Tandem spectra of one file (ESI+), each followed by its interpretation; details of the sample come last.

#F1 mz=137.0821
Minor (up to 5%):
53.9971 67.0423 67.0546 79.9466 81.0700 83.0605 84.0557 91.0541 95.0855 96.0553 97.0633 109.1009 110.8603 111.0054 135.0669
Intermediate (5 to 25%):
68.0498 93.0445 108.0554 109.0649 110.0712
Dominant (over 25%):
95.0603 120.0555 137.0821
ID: Likely formula C6H8N4 ([M+H]+, ion C6H9N4+). (p = 0.97). It comes off at 167 s.
Annotated peaks: 68.0498 C4H6N+ loss of C2H3N3 | 93.0445 C5H5N2+ loss of CH4N2 | 95.0603 C5H7N2+ loss of CH2N2 | 96.0553 C4H6N3+ loss of C2H3N | 108.0554 C5H6N3+ loss of CH3N | 110.0712 C5H8N3+ loss of HCN | 120.0555 C6H6N3+ loss of NH3 | 137.0821 C6H9N4+ (precursor)
Structure candidates for C6H8N4 [M+H]+, most likely first: N=CC=Cc1cnc(N)[nH]1 (in silico): 0.08 | Nc1nc2c([nH]1)CNC=C2 (in silico): 0.05 | other: 0.87

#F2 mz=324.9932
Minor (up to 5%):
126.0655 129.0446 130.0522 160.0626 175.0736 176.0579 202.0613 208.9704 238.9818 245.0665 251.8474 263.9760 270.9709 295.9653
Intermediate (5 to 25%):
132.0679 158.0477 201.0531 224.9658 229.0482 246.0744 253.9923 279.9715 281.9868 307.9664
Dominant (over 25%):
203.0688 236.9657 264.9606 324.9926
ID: Likely formula C11H9BrN4O3 ([M+H]+, ion C11H10BrN4O3+). (p = 0.97). It comes off at 169 s.
Annotated peaks: 201.0531 C10H7N3O2+• | 202.0613 C10H8N3O2+ | 203.0688 C10H9N3O2+• | 208.9704 C8H6BrN2+ | 224.9658 C8H6BrN2O+ | 229.0482 C11H7N3O3+• | 236.9657 C9H6BrN2O+ loss of C2H4N2O2 | 246.0744 C11H10N4O3+• | 253.9923 C9H9BrN3O+ loss of C2HNO2 | 264.9606 C10H6BrN2O2+ loss of CH4N2O | 279.9715 C10H7BrN3O2+ loss of CH3NO | 281.9868 C10H9BrN3O2+ loss of HNCO | 307.9664 C11H7BrN3O3+ loss of NH3 | 324.9926 C11H10BrN4O3+ (precursor)
Structure candidates for C11H9BrN4O3 [M+H]+, most likely first: O=C1NC(=O)C(=C2CCNC(=O)c3[nH]cc(Br)c32)N1: 0.11 | O=C1N=C(C2CCNC(=O)c3[nH]c(Br)cc32)C(=O)N1 (in silico): 0.05 | other: 0.84

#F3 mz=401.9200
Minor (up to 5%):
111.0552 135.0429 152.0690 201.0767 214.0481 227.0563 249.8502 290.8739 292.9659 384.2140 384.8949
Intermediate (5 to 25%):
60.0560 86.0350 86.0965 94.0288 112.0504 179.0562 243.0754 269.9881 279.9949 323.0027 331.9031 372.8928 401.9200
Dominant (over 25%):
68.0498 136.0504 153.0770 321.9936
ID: Likely formula C11H9Br2N5O2 ([M+H]+, ion C11H10Br2N5O2+). Class: Carboxylic acids and derivatives. (p = 0.97). It comes off at 173 s.
Annotated peaks: 68.0498 C4H6N+ | 94.0288 C5H4NO+ | 112.0504 C4H6N3O+ | 136.0504 C6H6N3O+ | 153.0770 C6H9N4O+ | 179.0562 C7H7N4O2+ | 249.8502 C5H2Br2NO+ | 269.9881 C9H9BrN3O2+ | 321.9936 C11H9BrN5O2+ loss of HBr | 331.9031 C9H8Br2N3O+ loss of C2H2N2O | 372.8928 C10H7Br2N4O2+ loss of CH3N | 401.9200 C11H10Br2N5O2+ (precursor)
Structure candidates for C11H9Br2N5O2 [M+H]+, most likely first: NC1=NC(=O)C(=CC2CNC(=O)c3cc(Br)c(Br)n32)N1 (in silico): 0.16 | other: 0.84

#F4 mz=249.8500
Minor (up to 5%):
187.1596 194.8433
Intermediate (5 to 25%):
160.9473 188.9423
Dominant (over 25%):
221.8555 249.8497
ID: The ion is C5H2Br2NO+. (p = 0.98). It comes off at 175 s.
Annotated peaks: 194.8433 C3HBr2+ loss of C2HNO | 221.8555 C4H2Br2N+ loss of CO | 249.8497 C5H2Br2NO+ (precursor)
Structure candidates for C5H3Br2NO2 [M+H-H2O]+, most likely first: 4,5-dibromo-1H-pyrrole-2-carboxylic acid, O=C(O)c1cc(Br)c(Br)[nH]1: 0.19 | other: 0.81

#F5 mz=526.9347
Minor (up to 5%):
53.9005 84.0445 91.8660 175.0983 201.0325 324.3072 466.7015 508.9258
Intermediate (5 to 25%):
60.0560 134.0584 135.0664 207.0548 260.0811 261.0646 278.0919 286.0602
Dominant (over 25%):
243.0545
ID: Likely formula C13H16Br2N6O5S ([M+H]+, ion C13H17Br2N6O5S+). (p = 0.91). It comes off at 177 s.
Annotated peaks: 135.0664 C6H7N4+ | 201.0325 C7H9N2O3S+ | 243.0545 C8H11N4O3S+ | 260.0811 C8H14N5O3S+ | 261.0646 C8H13N4O4S+ | 278.0919 C8H16N5O4S+ | 286.0602 C9H12N5O4S+
Structure candidates for C13H16Br2N6O5S [M+H]+, most likely first: tauroacidin A, NC1=NC(=CC(O)CNC(=O)c2cc(Br)c(Br)[nH]2)C(NCCS(=O)(=O)O)=N1: 0.27 | N=C1N=C(NCCS(=O)(=O)O)C(O)(C=CCNC(=O)c2cc(Br)c(Br)[nH]2)N1: 0.15 | other: 0.58

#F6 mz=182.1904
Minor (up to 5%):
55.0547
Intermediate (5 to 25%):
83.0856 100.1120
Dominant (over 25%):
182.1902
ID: The ion is C12H24N+. (p = 1.00). It comes off at 178 s.
Annotated peaks: 55.0547 C4H7+ | 83.0856 C6H11+ loss of C6H13N | 100.1120 C6H14N+ loss of C6H10 | 182.1902 C12H24N+ (precursor)

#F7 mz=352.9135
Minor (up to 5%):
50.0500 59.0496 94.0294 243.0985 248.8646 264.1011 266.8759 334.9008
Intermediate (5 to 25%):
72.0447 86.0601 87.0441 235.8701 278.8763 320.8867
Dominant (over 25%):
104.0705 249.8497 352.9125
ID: Likely formula C9H10Br2N2O3 ([M+H]+, ion C9H11Br2N2O3+). (p = 0.97). It comes off at 185 s.
Annotated peaks: 72.0447 C3H6NO+ | 86.0601 C4H8NO+ | 87.0441 C4H7O2+ | 104.0705 C4H10NO2+ | 235.8701 C5H4Br2N+ | 249.8497 C5H2Br2NO+ | 278.8763 C6H5Br2N2O+ loss of C3H6O2 | 320.8867 C8H7Br2N2O2+ loss of CH4O | 352.9125 C9H11Br2N2O3+ (precursor)
Structure candidates for C9H10Br2N2O3 [M+H]+, most likely first: COC(=O)CCNC(=O)c1[nH]cc(Br)c1Br: 0.28 | COC(=O)CCNC(=O)c1cc(Br)c(Br)[nH]1: 0.15 | other: 0.57

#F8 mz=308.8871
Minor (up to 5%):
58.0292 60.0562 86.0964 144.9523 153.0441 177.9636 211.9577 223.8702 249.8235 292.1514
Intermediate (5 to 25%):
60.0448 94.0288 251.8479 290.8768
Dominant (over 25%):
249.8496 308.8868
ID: Likely formula C7H6Br2N2O2 ([M+H]+, ion C7H7Br2N2O2+). (p = 0.99). It comes off at 186 s.
Annotated peaks: 60.0448 C2H6NO+ | 94.0288 C5H4NO+ | 223.8702 C4H4Br2N+ loss of C3H3NO2 | 249.8496 C5H2Br2NO+ loss of C2H5NO | 290.8768 C7H5Br2N2O+ loss of H2O | 308.8868 C7H7Br2N2O2+ (precursor)
Structure candidates for C7H6Br2N2O2 [M+H]+, most likely first: O=C1NCC(O)n2c1cc(Br)c2Br: 0.28 | O=C1NC(O)Cn2c1cc(Br)c2Br (in silico): 0.03 | other: 0.69

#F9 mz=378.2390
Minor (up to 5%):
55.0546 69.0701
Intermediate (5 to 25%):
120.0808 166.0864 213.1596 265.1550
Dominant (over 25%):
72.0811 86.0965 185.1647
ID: Likely formula C20H31N3O4 ([M+H]+, ion C20H32N3O4+). (p = 1.00). It comes off at 186 s.
Annotated peaks: 72.0811 C4H10N+ | 86.0965 C5H12N+ | 120.0808 C8H10N+ | 166.0864 C9H12NO2+ | 185.1647 C10H21N2O+ | 213.1596 C11H21N2O2+ | 265.1550 C14H21N2O3+
Structure candidates for C20H31N3O4 [M+H]+, most likely first: Ile-Val-Phe, CCC(C)C(N)C(=O)NC(C(=O)NC(Cc1ccccc1)C(=O)O)C(C)C: 0.44 | Leu-Val-Phe, CC(C)CC(N)C(=O)NC(C(=O)NC(Cc1ccccc1)C(=O)O)C(C)C: 0.04 | Val-Ile-Phe, CCC(C)C(NC(=O)C(N)C(C)C)C(=O)NC(Cc1ccccc1)C(=O)O: 0.03 | other: 0.49

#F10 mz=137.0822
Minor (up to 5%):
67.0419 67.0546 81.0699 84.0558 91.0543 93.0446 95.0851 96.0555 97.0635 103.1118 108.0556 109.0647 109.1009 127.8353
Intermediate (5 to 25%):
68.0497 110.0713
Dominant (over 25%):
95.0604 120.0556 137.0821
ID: The ion is C6H9N4+. (p = 1.00). It comes off at 193 s.
Annotated peaks: 68.0497 C4H6N+ loss of C2H3N3 | 84.0558 C3H6N3+ loss of C3H3N | 93.0446 C5H5N2+ loss of CH4N2 | 95.0604 C5H7N2+ loss of CH2N2 | 108.0556 C5H6N3+ loss of CH3N | 110.0713 C5H8N3+ loss of HCN | 120.0556 C6H6N3+ loss of NH3 | 137.0821 C6H9N4+ (precursor)

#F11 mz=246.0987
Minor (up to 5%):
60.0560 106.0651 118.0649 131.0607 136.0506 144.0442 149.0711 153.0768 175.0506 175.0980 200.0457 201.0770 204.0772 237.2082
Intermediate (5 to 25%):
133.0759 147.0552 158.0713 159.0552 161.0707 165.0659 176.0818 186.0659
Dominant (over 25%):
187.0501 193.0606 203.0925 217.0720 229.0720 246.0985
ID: The ion is C11H12N5O2+. (p = 1.00). It comes off at 195 s.
Annotated peaks: 133.0759 C8H9N2+ | 136.0506 C6H6N3O+ | 147.0552 C8H7N2O+ loss of C3H5N3O | 153.0768 C6H9N4O+ loss of C5H3NO | 158.0713 C9H8N3+ loss of C2H4N2O2 | 159.0552 C9H7N2O+ loss of C2H5N3O | 161.0707 C9H9N2O+ loss of C2H3N3O | 165.0659 C8H9N2O2+ loss of C3H3N3 | 175.0506 C9H7N2O2+ loss of C2H5N3 | 176.0818 C9H10N3O+ loss of C2H2N2O | 186.0659 C10H8N3O+ loss of CH4N2O | 187.0501 C10H7N2O2+ loss of CH5N3 | 203.0925 C10H11N4O+ loss of HNCO | 204.0772 C10H10N3O2+ loss of CH2N2 | 217.0720 C10H9N4O2+ loss of CH3N | 229.0720 C11H9N4O2+ loss of NH3 | 246.0985 C11H12N5O2+ (precursor)

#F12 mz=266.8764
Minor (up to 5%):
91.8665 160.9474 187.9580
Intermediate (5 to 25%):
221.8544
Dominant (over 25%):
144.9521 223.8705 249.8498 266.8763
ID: Likely formula C5H4Br2N2O ([M+H]+, ion C5H5Br2N2O+). Class: Carboxylic acids and derivatives. (p = 0.99). It comes off at 195 s.
Annotated peaks: 221.8544 C4H2Br2N+ loss of CH3NO | 223.8705 C4H4Br2N+ loss of HNCO | 249.8498 C5H2Br2NO+ loss of NH3 | 266.8763 C5H5Br2N2O+ (precursor)
Structure candidates for C5H4Br2N2O [M+H]+, most likely first: 4,5-dibromo-1h-pyrrole-2-carboxamide, NC(=O)c1cc(Br)c(Br)[nH]1: 0.36 | dibromopyrrole-2-carboxamide, NC(=O)c1[nH]cc(Br)c1Br: 0.13 | other: 0.51

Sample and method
Source given for the study: environmental samples
Instrument: Q Exactive
Study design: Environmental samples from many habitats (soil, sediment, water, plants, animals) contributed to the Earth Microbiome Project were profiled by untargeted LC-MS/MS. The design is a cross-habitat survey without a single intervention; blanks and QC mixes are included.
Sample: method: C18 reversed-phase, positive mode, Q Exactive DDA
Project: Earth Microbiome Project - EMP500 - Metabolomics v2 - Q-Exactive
